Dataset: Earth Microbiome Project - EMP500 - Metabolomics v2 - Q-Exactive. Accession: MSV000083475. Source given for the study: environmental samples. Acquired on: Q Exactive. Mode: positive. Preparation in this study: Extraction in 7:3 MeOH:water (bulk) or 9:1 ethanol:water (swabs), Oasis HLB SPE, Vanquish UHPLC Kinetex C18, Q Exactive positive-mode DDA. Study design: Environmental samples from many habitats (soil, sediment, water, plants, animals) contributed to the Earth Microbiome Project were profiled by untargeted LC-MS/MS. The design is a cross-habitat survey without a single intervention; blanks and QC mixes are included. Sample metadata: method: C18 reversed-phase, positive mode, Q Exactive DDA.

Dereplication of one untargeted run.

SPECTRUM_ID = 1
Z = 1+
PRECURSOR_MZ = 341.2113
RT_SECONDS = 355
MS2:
153.0545  100 "C8H9O3+"
341.2111  62 "C22H29O3+ precursor"
135.1167  42
107.0855  36 "C8H11+"
95.0855  35 "C7H11+"
93.0699  32 "C7H9+"
189.1637  27 "C14H21+"
109.1012  26 "C8H13+"
81.0700  25 "C6H9+"
133.1011  23
121.1011  22
119.0855  17 "C9H11+"
147.1168  17 "C11H15+"
175.1480  17 "C13H19+"
193.0859  14 "C11H13O3+"
123.1168  14 "C9H15+"
323.2005  12 "C22H27O2+ loss of H2O"
105.0699  11 "C8H9+"
161.1325  11 "C12H17+"
145.1011  11 "C11H13+"
159.1169  10 "C12H15+"
149.1325  10 "C11H17+"
167.0703  10 "C9H11O3+"
187.1481  9 "C14H19+"
201.1634  9 "C15H21+"
69.0702  8 "C5H9+"
135.0803  8 "C9H11O+"
295.2052  8 "C21H27O+ loss of CH2O2"
//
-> Composition C22H29O3+; not identified further. (p = 1.00)

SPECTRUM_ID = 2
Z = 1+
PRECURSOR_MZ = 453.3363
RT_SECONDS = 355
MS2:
453.3377  100 "C30H45O3+ precursor"
109.1012  80 "C8H13+"
95.0856  52 "C7H11+"
69.0702  46 "C5H9+"
81.0701  44 "C6H9+"
107.0856  39 "C8H11+"
121.1012  34
123.1169  34 "C9H15+"
435.3262  31 "C30H43O2+ loss of H2O"
135.1167  28
119.0856  27 "C9H11+"
133.1012  25
93.0700  21 "C7H9+"
147.1168  20 "C11H15+"
259.1696  19 "C17H23O2+"
159.1170  18 "C12H15+"
145.1013  17 "C11H13+"
83.0857  16 "C6H11+"
167.0704  16 "C9H11O3+"
105.0700  15 "C8H9+"
173.1324  15 "C13H17+"
161.1324  15 "C12H17+"
149.0962  14 "C10H13O+"
123.0805  14 "C8H11O+"
67.0546  14 "C5H7+"
187.1479  14 "C14H19+"
303.2288  13
189.1637  13 "C14H21+"
//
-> Composition C30H45O3+; not identified further. Class: Prenol lipids. (p = 1.00)

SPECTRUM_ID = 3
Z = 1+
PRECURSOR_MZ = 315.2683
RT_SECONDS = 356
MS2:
315.2684  100 "C22H35O+ precursor"
109.1013  34 "C8H13+"
297.2578  27 "C22H33+ loss of H2O"
95.0856  16 "C7H11+"
159.1170  14 "C12H15+"
187.1482  13 "C14H19+"
189.1639  11 "C14H21+"
271.2421  11 "C20H31+ loss of C2H4O"
175.1481  11 "C13H19+"
67.0546  10 "C5H7+"
207.1745  10 "C14H23O+"
161.1326  10 "C12H17+"
149.1326  9 "C11H17+"
135.1168  9
173.1325  9 "C13H17+"
107.0856  9 "C8H11+"
81.0701  9 "C6H9+"
121.1012  9
147.1168  8 "C11H15+"
119.0856  8 "C9H11+"
85.0649  8 "C5H9O+"
163.1483  8 "C12H19+"
145.1012  7 "C11H13+"
215.1796  7 "C16H23+"
201.1638  7 "C15H21+"
133.1012  6
205.1587  6 "C14H21O+"
93.0700  5 "C7H9+"
//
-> Composition C22H35O+; not identified further. (p = 1.00).
Candidates, with the chance of each: 22% Ganaxolone, CC(=O)C1CCC2C3CCC4CC(C)(O)CCC4(C)C3CCC12C as [M+H-H2O]+; 19% CC(=O)C1CCC2C3CC=C4CC(C)CCC4(C)C3CCC12C as [M+H]+; 7% CC(=O)C1CCC2C1(C)CCC1C3(C)CCC(O)CC3CCC12C as [M+H-H2O]+; 7% CC=C1CCC2C3CCC4CC(C)(O)CCC4(C)C3CC(O)C12C as [M+H-H2O]+; 7% CC(CO)C1CCC2C3CC=C4CC(O)CCC4(C)C3CCC12C as [M+H-H2O]+; 38% something else

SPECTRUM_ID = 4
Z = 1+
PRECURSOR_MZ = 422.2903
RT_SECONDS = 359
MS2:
422.2910  100 "C24H40NO5+ precursor"
124.0394  81 "C6H6NO2+"
95.0855  7 "C7H11+"
81.0701  6 "C6H9+"
109.1011  5 "C8H13+"
107.0855  4 "C8H11+"
69.0702  4 "C5H9+"
121.1012  4
105.0335  4 "C7H5O+"
119.0856  4 "C9H11+"
140.0342  3
67.0546  3
147.1167  3
133.1012  3
83.0857  3
159.1171  3
93.0701  3
//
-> Composition C24H40NO5+; not identified further. (p = 0.92)

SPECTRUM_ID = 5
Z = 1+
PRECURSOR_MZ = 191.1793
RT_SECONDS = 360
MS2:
191.1793  100 "C14H23+ precursor"
121.1012  53
95.0855  50 "C7H11+ loss of C7H12"
135.1167  46
107.0855  29 "C8H11+ loss of C6H12"
109.1012  25 "C8H13+ loss of C6H10"
93.0699  16 "C7H9+ loss of C7H14"
69.0702  16 "C5H9+"
149.1325  13 "C11H17+ loss of C3H6"
81.0700  10 "C6H9+"
83.0857  9 "C6H11+"
97.1012  7 "C7H13+ loss of C7H10"
147.1168  6 "C11H15+ loss of C3H8"
55.0547  5 "C4H7+"
173.1323  5
133.1011  4
123.1168  4 "C9H15+ loss of C5H8"
79.0544  4 "C6H7+"
163.1479  3 "C12H19+ loss of C2H4"
67.0546  3 "C5H7+"
57.0703  3 "C4H9+"
105.0698  3 "C8H9+ loss of C6H14"
131.0855  3
145.1013  3
119.0854  3 "C9H11+ loss of C5H12"
91.0542  2 "C7H7+"
111.1168  2
//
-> Composition C14H23+; not identified further. (p = 1.00)

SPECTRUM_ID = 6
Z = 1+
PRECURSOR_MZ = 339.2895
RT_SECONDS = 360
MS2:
339.2893  100 "C21H39O3+ precursor"
69.0702  57 "C5H9+"
83.0857  49 "C6H11+"
95.0856  43 "C7H11+"
81.0701  41 "C6H9+"
97.1012  31 "C7H13+"
121.1012  30
67.0546  27 "C5H7+"
55.0548  27 "C4H7+"
57.0340  23 "C3H5O+"
109.1012  23 "C8H13+"
135.1168  22
57.0704  22 "C4H9+"
93.0699  19 "C7H9+"
107.0856  17 "C8H11+"
71.0859  13 "C5H11+"
149.1326  12 "C11H17+"
111.1169  10 "C8H15+"
79.0544  10 "C6H7+"
123.1167  8 "C9H15+"
85.1013  8 "C6H13+"
97.0649  8 "C6H9O+"
111.0805  7 "C7H11O+"
265.2527  5 "C18H33O+ loss of C3H6O2"
125.0962  5 "C8H13O+"
163.1478  4 "C12H19+"
85.0650  4 "C5H9O+"
139.1119  4 "C9H15O+"
//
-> C21H39O3+; most likely C21H40O4 as [M+H-H2O]+. No structure assigned. (p = 0.98)

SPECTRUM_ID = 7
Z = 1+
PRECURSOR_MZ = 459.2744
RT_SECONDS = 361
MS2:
153.0546  100 "C8H9O3+"
95.0855  23 "C7H11+"
121.1012  17
109.1012  16 "C8H13+"
107.0855  14 "C8H11+"
81.0701  12 "C6H9+"
193.0858  12 "C11H13O3+"
135.1167  11
119.0856  10 "C9H11+"
93.0699  10 "C7H9+"
133.1011  10
123.1166  8 "C9H15+"
189.1636  7 "C14H21+"
147.1169  7 "C11H15+"
441.2631  7 "C27H37O5+ loss of H2O"
161.1325  7 "C12H17+"
69.0703  6 "C5H9+"
159.1169  6 "C12H15+"
149.1326  6 "C11H17+"
145.1011  6 "C11H13+"
151.0755  6 "C9H11O2+"
105.0333  5 "C7H5O+"
105.0699  5 "C8H9+"
309.1119  5
173.1326  5 "C13H17+"
123.0804  5 "C8H11O+"
175.1482  5 "C13H19+"
459.2745  5 "C27H39O6+ precursor"
//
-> Composition C27H39O6+; not identified further. (p = 1.00)

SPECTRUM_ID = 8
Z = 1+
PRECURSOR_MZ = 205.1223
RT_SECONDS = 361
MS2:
205.1222  100 "C13H17O2+ precursor"
107.0855  25 "C8H11+ loss of C5H6O2"
163.1118  25 "C11H15O+ loss of C2H2O"
95.0856  23 "C7H11+"
109.1013  22 "C8H13+ loss of C5H4O2"
121.1012  22
93.0700  22 "C7H9+"
149.1326  21 "C11H17+ loss of C2O2"
135.1167  19
145.1012  18 "C11H13+ loss of C2H4O2"
187.1483  16
81.0701  14 "C6H9+"
147.1169  13 "C11H15+ loss of C2H2O2"
121.0649  13 "C8H9O+ loss of C5H8O"
69.0702  11 "C5H9+"
163.1482  11
119.0856  10 "C9H11+ loss of C4H6O2"
161.1327  10 "C12H17+ loss of CO2"
159.1171  10 "C12H15+ loss of CH2O2"
105.0699  10 "C8H9+"
123.1169  8 "C9H15+ loss of C4H2O2"
163.0756  8 "C10H11O2+ loss of C3H6"
131.0857  8 "C10H11+ loss of C3H6O2"
79.0545  8 "C6H7+"
133.1012  8
177.1276  7 "C12H17O+ loss of CO"
91.0542  7 "C7H7+"
67.0546  7 "C5H7+"
//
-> Composition C13H17O2+; not identified further. (p = 0.99)

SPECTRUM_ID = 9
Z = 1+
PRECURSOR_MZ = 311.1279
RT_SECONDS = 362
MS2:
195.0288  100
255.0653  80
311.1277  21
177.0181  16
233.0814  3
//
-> No annotation.

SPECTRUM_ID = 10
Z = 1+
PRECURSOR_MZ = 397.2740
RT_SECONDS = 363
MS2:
217.0862  100 "C13H13O3+"
273.1487  49 "C17H21O3+"
341.2112  25 "C22H29O3+ loss of C4H8"
105.0336  17 "C7H5O+"
175.0753  11 "C11H11O2+"
95.0855  9 "C7H11+"
397.2729  8 "C26H37O3+ precursor"
109.1012  7 "C8H13+"
81.0701  7 "C6H9+"
107.0855  6 "C8H11+"
121.1012  6
133.1012  6
175.0390  6 "C10H7O3+"
69.0702  5 "C5H9+"
205.0861  5 "C12H13O3+"
159.1170  5 "C12H15+"
145.1013  4 "C11H13+"
147.1171  4 "C11H15+"
119.0856  4 "C9H11+"
93.0700  4 "C7H9+"
173.1326  4 "C13H17+"
135.1168  4
123.1168  4 "C9H15+"
151.0757  4
379.1547  4
153.0546  4
285.1485  4
161.1327  4
//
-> Composition C26H37O3+; not identified further. (p = 1.00)

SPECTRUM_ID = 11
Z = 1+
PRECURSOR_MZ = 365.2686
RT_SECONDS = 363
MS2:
85.0649  100 "C5H9O+"
125.0961  87 "C8H13O+"
95.0855  71 "C7H11+"
111.0804  64 "C7H11O+"
365.2693  53 "C22H37O4+ precursor"
81.0701  52 "C6H9+"
121.1012  52
107.0855  52 "C8H11+"
109.1012  42 "C8H13+"
135.1167  39
347.2578  37 "C22H35O3+ loss of H2O"
119.0855  35 "C9H11+"
147.1168  35 "C11H15+"
93.0699  34 "C7H9+"
139.1117  34 "C9H15O+"
159.1169  32 "C12H15+"
133.1011  31
99.0804  31 "C6H11O+"
175.1481  31 "C13H19+"
329.2473  31 "C22H33O2+ loss of 2 H2O"
161.1324  30 "C12H17+"
105.0699  24 "C8H9+"
69.0702  23 "C5H9+"
145.1011  22 "C11H13+"
149.1324  22 "C11H17+"
183.1016  22 "C10H15O3+"
173.1324  22 "C13H17+"
123.1168  21 "C9H15+"
//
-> Composition C22H37O4+; not identified further. (p = 1.00)

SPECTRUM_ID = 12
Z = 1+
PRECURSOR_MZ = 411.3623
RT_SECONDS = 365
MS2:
163.1482  100 "C12H19+"
95.0855  92 "C7H11+"
411.3640  91 "C29H47O+ precursor"
121.1012  60
109.1012  60 "C8H13+"
107.0855  54 "C8H11+"
203.1797  54 "C15H23+"
149.1324  53 "C11H17+"
81.0700  49 "C6H9+"
189.1638  44 "C14H21+"
135.1168  43
177.1638  42 "C13H21+"
153.0545  39
175.1482  32 "C13H19+"
133.1011  32
93.0700  29 "C7H9+"
161.1325  29 "C12H17+"
147.1169  29 "C11H15+"
119.0855  28 "C9H11+"
123.1168  28 "C9H15+"
187.1480  25 "C14H19+"
231.2107  25 "C17H27+"
191.1793  22 "C14H23+"
69.0702  20 "C5H9+"
159.1169  19 "C12H15+"
271.1331  18
105.0699  18 "C8H9+"
201.1636  17 "C15H21+"
//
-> Composition C29H47O+; not identified further. (p = 1.00)

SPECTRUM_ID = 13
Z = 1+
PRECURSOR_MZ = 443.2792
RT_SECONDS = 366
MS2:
153.0546  100 "C8H9O3+"
95.0855  18 "C7H11+"
161.1326  13 "C12H17+"
81.0701  11 "C6H9+"
109.1012  11 "C8H13+"
121.1012  11
193.0859  10 "C11H13O3+"
107.0855  10 "C8H11+"
135.1168  9
93.0699  7 "C7H9+"
443.2781  7 "C27H39O5+ precursor"
133.1012  7
123.1167  6 "C9H15+"
147.1169  6 "C11H15+"
119.0856  6 "C9H11+"
167.0701  5 "C9H11O3+"
149.1327  5 "C11H17+"
105.0699  5 "C8H9+"
189.1638  5 "C14H21+"
159.1170  5 "C12H15+"
137.0596  4
69.0702  4
175.1484  4
145.1015  4
425.2669  4
123.0805  4
137.1324  3
191.0703  3
//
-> Composition C27H39O5+; not identified further. Class: Prenol lipids. (p = 1.00)

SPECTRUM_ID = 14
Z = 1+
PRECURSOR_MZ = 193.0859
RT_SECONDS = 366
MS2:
193.0859  100 "C11H13O3+ precursor"
175.0754  63 "C11H11O2+ loss of H2O"
137.0597  32 "C8H9O2+ loss of C3H4O"
151.0754  31 "C9H11O2+ loss of C2H2O"
147.0805  14 "C10H11O+ loss of CH2O2"
165.0910  10 "C10H13O2+ loss of CO"
119.0856  7 "C9H11+ loss of C2H2O3"
149.0598  5 "C9H9O2+ loss of C2H4O"
129.0699  5 "C10H9+ loss of CH2O2 + H2O"
157.0649  4 "C11H9O+ loss of 2 H2O"
151.0394  4 "C8H7O3+ loss of C3H6"
91.0543  3 "C7H7+"
133.1012  3
123.0442  3 "C7H7O2+ loss of C4H6O"
95.0856  2
160.0518  2
121.0650  2
105.0700  2
81.0700  2
109.1012  2
175.1476  2
//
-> Composition C11H13O3+; not identified further. (p = 1.00)

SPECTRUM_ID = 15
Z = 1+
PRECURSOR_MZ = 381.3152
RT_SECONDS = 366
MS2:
381.3156  100 "C27H41O+ precursor"
95.0856  63 "C7H11+"
107.0855  56 "C8H11+"
121.1012  52
109.1012  44 "C8H13+"
161.1326  40 "C12H17+"
133.1011  36
159.1169  36 "C12H15+"
147.1169  34 "C11H15+"
189.1638  34 "C14H21+"
81.0701  33 "C6H9+"
119.0856  32 "C9H11+"
363.3049  31 "C27H39+ loss of H2O"
175.1481  30 "C13H19+"
135.1168  29
149.1325  29 "C11H17+"
163.1482  29 "C12H19+"
173.1326  26 "C13H17+"
105.0699  26 "C8H9+"
93.0700  25 "C7H9+"
201.1637  23 "C15H21+"
145.1011  22 "C11H13+"
177.1638  22 "C13H21+"
203.1796  20 "C15H23+"
123.1169  20 "C9H15+"
187.1481  18 "C14H19+"
105.0335  13 "C7H5O+"
69.0702  12 "C5H9+"
//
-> Best ion formula, uncertain: C27H41O+. (p = 0.76)

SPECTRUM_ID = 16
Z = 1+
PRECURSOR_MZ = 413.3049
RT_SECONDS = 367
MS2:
137.0597  100 "C8H9O2+"
177.0910  36 "C11H13O2+"
413.3067  32 "C27H41O3+ precursor"
217.0861  29 "C13H13O3+"
109.1012  24 "C8H13+"
95.0856  22 "C7H11+"
191.1066  20 "C12H15O2+"
163.0754  20 "C10H11O2+"
135.1168  17
189.0909  15 "C12H13O2+"
81.0700  15 "C6H9+"
107.0855  13 "C8H11+"
123.1168  13 "C9H15+"
121.1012  13
245.1538  11 "C16H21O2+"
273.1485  10 "C17H21O3+"
133.1013  9
175.0755  9 "C11H11O2+"
93.0699  9 "C7H9+"
189.1637  8 "C14H21+"
69.0702  8 "C5H9+"
203.1066  8 "C13H15O2+"
149.1327  8 "C11H17+"
119.0856  8 "C9H11+"
147.1167  7 "C11H15+"
205.0862  7 "C12H13O3+"
97.1012  7 "C7H13+"
127.1118  6 "C8H15O+"
//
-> Composition C27H41O3+; not identified further. Class: Prenol lipids. (p = 1.00)

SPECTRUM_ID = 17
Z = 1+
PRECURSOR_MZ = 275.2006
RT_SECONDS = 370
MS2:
135.1168  100
275.2007  73 "C18H27O2+ precursor"
93.0699  47 "C7H9+"
121.1012  43
107.0856  39 "C8H11+"
147.1168  33 "C11H15+"
133.1012  31
119.0856  29 "C9H11+"
105.0699  27 "C8H9+"
161.1326  22 "C12H17+"
95.0855  21 "C7H11+"
79.0544  20 "C6H7+"
81.0701  18 "C6H9+"
91.0543  14 "C7H7+"
109.1013  13 "C8H13+"
215.1795  13 "C16H23+ loss of C2H4O2"
145.1012  11 "C11H13+"
67.0546  10 "C5H7+"
159.1170  9 "C12H15+"
239.1795  9 "C18H23+ loss of 2 H2O"
257.1900  9 "C18H25O+ loss of H2O"
131.0855  9 "C10H11+"
135.0806  8 "C9H11O+"
175.1483  8 "C13H19+"
219.1019  8
173.1324  7 "C13H17+"
149.0961  6 "C10H13O+"
121.0649  6 "C8H9O+"
//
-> Composition C18H27O2+; not identified further. Class: Fatty Acyls. (p = 1.00)

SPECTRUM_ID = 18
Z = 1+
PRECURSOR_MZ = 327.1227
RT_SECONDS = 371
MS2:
195.0288  100 "C9H7O5+"
255.0653  84 "C15H11O4+ loss of C4H8O"
327.1228  46 "C19H19O5+ precursor"
105.0336  26 "C7H5O+"
177.0182  23 "C9H5O4+"
231.0653  21 "C13H11O4+ loss of C6H8O"
249.0759  19 "C13H13O5+ loss of C6H6"
309.1122  17 "C19H17O4+ loss of H2O"
135.0804  5 "C9H11O+"
191.0339  4 "C10H7O4+"
165.0183  4
267.0863  4
189.0182  4
243.0653  3
//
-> Composition C19H19O5+; not identified further. Possibly formed in the source. (p = 0.98)

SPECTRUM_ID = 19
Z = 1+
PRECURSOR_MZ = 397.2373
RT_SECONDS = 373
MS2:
95.0855  100 "C7H11+"
81.0700  87 "C6H9+"
341.2110  84 "C22H29O3+ loss of C3H4O"
379.3362  59
397.2353  58 "C25H33O4+ precursor"
217.0859  50 "C13H13O3+"
93.0699  47 "C7H9+"
107.0855  43 "C8H11+"
273.1484  43 "C17H21O3+"
147.1168  41 "C11H15+"
159.1168  39 "C12H15+"
123.1168  37 "C9H15+"
69.0702  37 "C5H9+"
109.1012  35 "C8H13+"
133.1011  34
161.1325  31 "C12H17+"
121.1012  30
205.0860  29 "C12H13O3+"
105.0335  29 "C7H5O+"
123.0804  29 "C8H11O+"
119.0855  29 "C9H11+"
145.1011  23 "C11H13+"
135.1167  22
219.1017  21 "C13H15O3+"
285.1484  21 "C18H21O3+"
163.1482  19 "C12H19+"
105.0699  18 "C8H9+"
149.1324  17 "C11H17+"
//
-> Best ion formula, uncertain: C25H33O4+. (p = 0.86)

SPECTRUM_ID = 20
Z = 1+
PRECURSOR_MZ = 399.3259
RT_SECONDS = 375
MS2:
95.0855  100 "C7H11+"
109.1012  97 "C8H13+"
107.0855  78 "C8H11+"
119.0855  73 "C9H11+"
121.1012  72
133.1012  69
161.1325  66 "C12H17+"
147.1168  61 "C11H15+"
159.1169  53 "C12H15+"
105.0699  52 "C8H9+"
399.3264  50 "C27H43O2+ precursor"
81.0701  50 "C6H9+"
127.1117  45 "C8H15O+"
135.1168  44
175.1481  41 "C13H19+"
381.3154  39 "C27H41O+ loss of H2O"
93.0700  39 "C7H9+"
149.1325  39 "C11H17+"
85.0649  38 "C5H9O+"
189.1637  34 "C14H21+"
145.1011  34 "C11H13+"
163.1481  30 "C12H19+"
187.1480  28 "C14H19+"
173.1324  28 "C13H17+"
203.1794  27 "C15H23+"
123.1168  25 "C9H15+"
69.0702  23 "C5H9+"
201.1636  22 "C15H21+"
//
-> Composition C27H43O2+; not identified further. (p = 0.98)

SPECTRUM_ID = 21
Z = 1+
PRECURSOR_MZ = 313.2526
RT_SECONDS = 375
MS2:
107.0855  100 "C8H11+"
313.2521  58 "C22H33O+ precursor"
109.1012  15 "C8H13+"
79.0544  14 "C6H7+"
295.2415  12 "C22H31+ loss of H2O"
95.0856  12 "C7H11+"
121.1012  10
161.1325  10 "C12H17+"
135.0804  9 "C9H11O+"
175.1481  9 "C13H19+"
203.1432  9 "C14H19O+"
205.1588  9 "C14H21O+"
175.1118  8 "C12H15O+"
119.0855  7 "C9H11+"
159.1169  6 "C12H15+"
81.0701  6 "C6H9+"
199.1480  6 "C15H19+"
135.1167  6
133.1011  5
187.1481  5 "C14H19+"
173.1325  5 "C13H17+"
93.0699  5 "C7H9+"
123.1168  5 "C9H15+"
189.1273  5 "C13H17O+"
145.1012  5 "C11H13+"
227.1794  5 "C17H23+ loss of C5H10O"
147.1168  5 "C11H15+"
105.0700  4
//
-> Composition C22H33O+; not identified further. (p = 1.00)

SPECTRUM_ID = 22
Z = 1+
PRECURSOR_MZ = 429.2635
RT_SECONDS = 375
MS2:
123.0804  100 "C8H11O+"
81.0701  98 "C6H9+"
95.0856  97 "C7H11+"
141.0910  87 "C8H13O2+"
99.0805  78 "C6H11O+"
189.1638  66 "C14H21+"
185.0445  50 "C8H9O5+"
429.2611  38 "C26H37O5+ precursor"
133.1012  25
119.0856  24 "C9H11+"
147.1168  23 "C11H15+"
109.1012  20 "C8H13+"
125.0233  20 "C6H5O3+"
159.1014  20 "C8H15O3+"
175.1482  19 "C13H19+"
121.1012  19
105.0699  15 "C8H9+"
123.1167  14 "C9H15+"
135.1167  14
161.1324  13 "C12H17+"
107.0856  12 "C8H11+"
93.0699  12 "C7H9+"
167.0338  10 "C8H7O4+"
149.1324  9 "C11H17+"
167.0704  9 "C9H11O3+"
253.1068  9 "C13H17O5+"
67.0546  9 "C5H7+"
227.0914  8 "C11H15O5+"
//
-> Composition C26H37O5+; not identified further. (p = 0.98)
